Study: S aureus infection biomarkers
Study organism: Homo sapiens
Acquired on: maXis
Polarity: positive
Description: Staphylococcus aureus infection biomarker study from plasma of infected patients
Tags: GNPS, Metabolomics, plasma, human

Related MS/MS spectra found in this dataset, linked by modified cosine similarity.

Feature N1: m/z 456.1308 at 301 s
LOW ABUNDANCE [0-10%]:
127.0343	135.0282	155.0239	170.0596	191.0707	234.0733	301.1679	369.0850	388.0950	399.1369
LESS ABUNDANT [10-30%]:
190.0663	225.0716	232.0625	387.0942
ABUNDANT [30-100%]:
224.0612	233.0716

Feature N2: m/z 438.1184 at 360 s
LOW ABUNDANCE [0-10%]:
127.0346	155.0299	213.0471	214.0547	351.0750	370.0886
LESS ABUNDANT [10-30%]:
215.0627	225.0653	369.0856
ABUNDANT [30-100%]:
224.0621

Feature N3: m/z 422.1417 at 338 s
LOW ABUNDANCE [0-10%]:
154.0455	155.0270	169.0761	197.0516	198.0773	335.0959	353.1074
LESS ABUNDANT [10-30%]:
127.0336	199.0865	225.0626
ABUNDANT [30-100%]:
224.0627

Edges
N2 - N3: 15.9767 (+S -O)
N1 - N2: 18.0124 (+H2O)

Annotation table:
N2: Peaks explained: 369.0856 C20H15F2N2OS+, 351.0750 C20H13F2N2S+, 224.0621 C10H8F2N3O+, 127.0346 C7H5F2+. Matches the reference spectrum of Isavuconazole. Formula C22H17F2N5OS, ion [M+H]+, structure n1cnn(CC(O)(c2cc(F)ccc2F)C(C)c2nc(-c3ccc(C#N)cc3)cs2)c1. Alternative with the same formula: Ravuconazole (CC(c1nc(-c2ccc(C#N)cc2)cs1)C(O)(Cn1cncn1)c1ccc(F)cc1F).
N3: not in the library; C22H17F2N5O2 as [M+H]+, related to N2 by +O -S.
N1: Propagated from N2 (+H2O): C22H20F2N5O2S+. Suggests water added: a hydrated form, or a less dehydrated ion of the same compound.
